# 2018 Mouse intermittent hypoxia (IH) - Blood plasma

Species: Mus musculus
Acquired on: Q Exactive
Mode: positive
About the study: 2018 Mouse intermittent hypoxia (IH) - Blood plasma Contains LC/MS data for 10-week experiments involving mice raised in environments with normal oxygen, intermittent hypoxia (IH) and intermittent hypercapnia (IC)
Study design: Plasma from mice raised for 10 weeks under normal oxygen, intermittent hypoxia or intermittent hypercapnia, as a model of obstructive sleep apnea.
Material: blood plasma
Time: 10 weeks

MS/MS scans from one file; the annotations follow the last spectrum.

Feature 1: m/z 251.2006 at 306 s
251.2007 [1000] [precursor]  233.1900 [620] [C16H25O+ (loss of H2O)]  215.1794 [185] [C16H23+ (loss of 2 H2O)]  193.1593 [249] [C13H21O+ (loss of C3H6O)]  175.1486 [179] [C13H19+ (loss of C3H8O2)]  149.0236 [222]  137.0966 [582] [C9H13O+]  123.1171 [226] [C9H15+]  121.1015 [262] [C9H13+]  119.0859 [164] [C9H11+]
113.0963 [171] [C7H13O+]  111.0806 [176] [C7H11O+]  109.1014 [342] [C8H13+]  109.0651 [187] [C7H9O+]  107.0857 [188] [C8H11+]  98.9843 [476]  95.0856 [708] [C7H11+]  93.0700 [155] [C7H9+]  81.0701 [332] [C6H9+]  69.0702 [151] [C5H9+]
67.0546 [251] [C5H7+]  57.0704 [476] [C4H9+]
Feature 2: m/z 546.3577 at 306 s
185.0773 [49]  184.0738 [1000] [C5H15NO4P+]  125.0002 [52] [C2H6O4P+]  104.1071 [193] [C5H14NO+]  86.0965 [137] [C5H12N+]  60.0813 [33]
Feature 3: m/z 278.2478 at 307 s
278.2480 [1000] [precursor]  261.2215 [64] [C18H29O+ (loss of NH3)]  260.2008 [55]  243.2111 [33] [C18H27+ (loss of H2O + NH3)]  149.1328 [30] [C11H17+]  147.1171 [31] [C11H15+]  135.1173 [41] [C10H15+]  133.1015 [34] [C10H13+]  123.1171 [46] [C9H15+]  121.1015 [69] [C9H13+]
119.0858 [28] [C9H11+]  109.1014 [94] [C8H13+]  107.0857 [42] [C8H11+]  99.0806 [27] [C6H11O+]  95.0856 [137] [C7H11+]  93.0700 [49] [C7H9+]  83.0857 [36] [C6H11+]  81.0701 [134] [C6H9+]  71.0858 [29] [C5H11+]  69.0702 [28] [C5H9+]
67.0546 [81] [C5H7+]  57.0704 [35] [C4H9+]
Feature 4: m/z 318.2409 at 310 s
318.2405 [1000] [precursor]  193.0867 [34]  155.0704 [89]  121.1016 [52] [C9H13+]  121.0651 [34] [C8H9O+]  119.0859 [33] [C9H11+]  109.1014 [41] [C8H13+]  109.0650 [36] [C7H9O+]  107.0493 [30] [C7H7O+]  99.0441 [54] [C5H7O2+]
95.0856 [94] [C7H11+]  95.0492 [45] [C6H7O+]  93.0699 [36] [C7H9+]  85.0285 [40] [C4H5O2+]  83.0856 [34] [C6H11+]  81.0701 [73] [C6H9+]  81.0336 [37] [C5H5O+]  71.0494 [36] [C4H7O+]  69.0702 [34] [C5H9+]  67.0546 [52] [C5H7+]
60.0448 [31] [C2H6NO+]  57.0703 [65] [C4H9+]
Feature 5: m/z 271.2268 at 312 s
271.2267 [887] [precursor]  217.1952 [452] [C16H25+ (loss of 3 H2O)]  161.1327 [236]  147.1172 [269] [C11H15+]  135.1172 [324] [C10H15+]  123.1171 [401] [C9H15+]  121.1015 [391] [C9H13+]  113.0963 [457] [C7H13O+]  111.1170 [448] [C8H15+]  109.1014 [580] [C8H13+]
99.0805 [572] [C6H11O+]  97.1013 [776] [C7H13+]  95.0856 [1000] [C7H11+]  85.1013 [435] [C6H13+]  85.0649 [367] [C5H9O+]  83.0857 [684] [C6H11+]  81.0701 [693] [C6H9+]  71.0858 [697] [C5H11+]  69.0702 [902] [C5H9+]  67.0546 [342] [C5H7+]
57.0704 [628] [C4H9+]  55.0547 [241] [C4H7+]
Feature 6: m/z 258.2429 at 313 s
258.2429 [60] [precursor]  242.2196 [154]  241.2163 [1000] [C15H29O2+ (loss of NH3)]  240.2322 [68] [C15H30NO+ (loss of H2O)]  230.2478 [173] [C14H32NO+ (loss of CO)]  205.1957 [73] [C15H25+ (loss of 2 H2O + NH3)]  135.1172 [86] [C10H15+]  123.1173 [98] [C9H15+]  121.1015 [70] [C9H13+]  109.1014 [177] [C8H13+]
99.0805 [67] [C6H11O+]  97.1013 [105] [C7H13+]  95.0856 [149] [C7H11+]  85.1013 [76] [C6H13+]  83.0857 [161] [C6H11+]  81.0700 [144] [C6H9+]  71.0858 [151] [C5H11+]  69.0702 [139] [C5H9+]  67.0546 [66] [C5H7+]  58.0656 [267] [C3H8N+]
57.0704 [163] [C4H9+]  55.0548 [65] [C4H7+]
Feature 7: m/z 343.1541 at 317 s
327.2531 [44]  291.2321 [38]  277.2166 [33]  263.2374 [31]  164.0790 [107]  163.0755 [1000] [C10H11O2+]  135.1173 [34]  123.1172 [32]  121.1015 [46] [C9H13+]  109.1015 [53] [C8H13+]
107.0858 [33]  106.0370 [52]  105.0337 [688] [C7H5O+]  97.1013 [41] [C7H13+]  95.0856 [89] [C7H11+]  95.0493 [47] [C6H7O+]  93.0701 [32]  83.0857 [38]  81.0701 [71] [C6H9+]  69.0702 [40]
67.0546 [40] [C5H7+]  57.0704 [32]
Feature 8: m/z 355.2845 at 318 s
355.2860 [822] [precursor]  337.2557 [251]  320.2564 [540]  299.2587 [263]  135.1172 [273] [C10H15+]  123.1170 [287] [C9H15+]  121.1014 [380] [C9H13+]  113.0963 [259] [C7H13O+]  111.1170 [288] [C8H15+]  109.1014 [500] [C8H13+]
97.1013 [703] [C7H13+]  95.0856 [941] [C7H11+]  93.0700 [350] [C7H9+]  93.0368 [265]  85.1013 [405] [C6H13+]  83.0857 [792] [C6H11+]  81.0700 [1000] [C6H9+]  71.0858 [604] [C5H11+]  69.0702 [707] [C5H9+]  67.0546 [358] [C5H7+]
57.0704 [754] [C4H9+]  55.0547 [259] [C4H7+]
Feature 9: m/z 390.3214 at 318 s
356.2878 [240]  355.2843 [1000] [C21H39O4+ (loss of H2O + NH3)]  299.2580 [288] [C18H35O3+ (loss of C3H9NO2)]  263.2370 [138] [C18H31O+]  225.0429 [95]  224.0633 [88]  223.0639 [111]  167.0556 [89]  149.0236 [144]  141.1277 [121] [C9H17O+]
123.1172 [107] [C9H15+]  111.1170 [113] [C8H15+]  109.1014 [170] [C8H13+]  97.1013 [280] [C7H13+]  95.0855 [238] [C7H11+]  85.1012 [90] [C6H13+]  83.0856 [282] [C6H11+]  81.0700 [238] [C6H9+]  71.0858 [194] [C5H11+]  69.0702 [212] [C5H9+]
67.0546 [117] [C5H7+]  57.0704 [199] [C4H9+]
Feature 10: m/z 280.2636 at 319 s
263.2371 [322] [C18H31O+ (loss of NH3)]  245.2264 [355] [C18H29+ (loss of H2O + NH3)]  150.0269 [859]  149.0235 [868]  147.1172 [222] [C11H15+]  135.1173 [194] [C10H15+]  133.1015 [262] [C10H13+]  123.1171 [267] [C9H15+]  121.1014 [234] [C9H13+]  109.1014 [490] [C8H13+]
99.0441 [537]  97.1013 [380] [C7H13+]  95.0856 [1000] [C7H11+]  93.0699 [229] [C7H9+]  85.1013 [209] [C6H13+]  83.0857 [449] [C6H11+]  81.0700 [783] [C6H9+]  71.0858 [302] [C5H11+]  69.0702 [528] [C5H9+]  67.0546 [329] [C5H7+]
57.0704 [771] [C4H9+]  55.0547 [249] [C4H7+]
Feature 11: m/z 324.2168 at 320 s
293.2106 [256]  282.3158 [565]  135.1173 [270] [C10H15+]  123.1171 [253] [C9H15+]  121.1015 [321] [C9H13+]  111.1170 [483] [C8H15+]  109.1014 [509] [C8H13+]  107.0856 [233] [C8H11+]  97.1013 [927] [C7H13+]  97.0651 [198] [C6H9O+]
95.0856 [677] [C7H11+]  93.0700 [227] [C7H9+]  93.0368 [599]  85.1013 [326] [C6H13+]  83.0857 [939] [C6H11+]  81.0701 [537] [C6H9+]  71.0859 [707] [C5H11+]  69.0702 [1000] [C5H9+]  67.0546 [272] [C5H7+]  60.0449 [434]
57.0704 [864] [C4H9+]  55.0547 [384] [C4H7+]
Feature 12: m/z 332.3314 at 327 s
332.3313 [1000] [precursor]  314.0857 [18]  241.2723 [45]  240.2687 [243] [C16H34N+ (loss of C7H8)]  221.1901 [17]  151.0966 [18]  109.1014 [27] [C8H13+]  95.0856 [56] [C7H11+]  95.0492 [187]  93.0700 [22] [C7H9+]
92.0576 [35]  91.0543 [543] [C7H7+]  89.0598 [22]  85.1013 [35] [C6H13+]  81.0700 [34] [C6H9+]  81.0336 [27]  71.0858 [65] [C5H11+]  71.0494 [17]  69.0702 [17]  67.0546 [16]
58.0656 [199] [C3H8N+]  57.0704 [70] [C4H9+]

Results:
1 (251.2006): The ion is C16H27O2+.
2 (546.3577): lysophosphatidylcholine; LPC 20:3; C28H52NO7P; [M+H]+. Double-bond position and branching are not determined.
3 (278.2478): The ion is C18H32NO+.
4 (318.2409): The ion is C18H33NNaO2+. This ion alone may not settle the call.
5 (271.2268): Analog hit: FA 18:2;O | [M+H]+ | delta -26.0157 | -C2H2. (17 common, 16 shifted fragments) So [M+H]+ of C16H30O3. Probably C2H2 fewer; the site is not known. The link is tentative.
6 (258.2429): The ion is C15H32NO2+.
7 (343.1541): The ion is C20H23O5+.
Ranked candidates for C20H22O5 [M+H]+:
0.30 Di(propylene glycol) dibenzoate, CC(COCC(C)OC(=O)c1ccccc1)OC(=O)c1ccccc1
0.22 2-(2-benzoyloxypropoxy)propyl benzoate, CC(COC(=O)c1ccccc1)OCC(C)OC(=O)c1ccccc1
0.12 3-(3-benzoyloxypropoxy)propyl benzoate, O=C(OCCCOCCCOC(=O)c1ccccc1)c1ccccc1
0.06 2-(1-benzoyloxypropan-2-yloxy)propyl benzoate, CC(COC(=O)c1ccccc1)OC(C)COC(=O)c1ccccc1
0.30 something else
8 (355.2845): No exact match. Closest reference: MG 18:1 ([M+H-H2O]+ 339.2894), shifted by +15.9949 (+O). 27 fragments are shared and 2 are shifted. That gives C21H39O4+. Treat the relationship as a lead only. Co-elutes with 9, which gives this ion as a fragment: possibly formed in the source.
9 (390.3214): Ion C21H44NO5+, likely [M+NH4]+ of C21H40O5; structure open.
10 (280.2636): The ion is C18H34NO+.
11 (324.2168): The ion is C18H30NO4+.
12 (332.3314): [M]+ of C23H42N: Benzyl-dimethyl-tetradecylammonium, CCCCCCCCCCCCCC[N+](C)(C)Cc1ccccc1, or an isomer much like it. Class: Benzene and substituted derivatives.
Ranked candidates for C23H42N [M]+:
0.91 Benzyl-dimethyl-tetradecylammonium, CCCCCCCCCCCCCC[N+](C)(C)Cc1ccccc1
0.09 something else
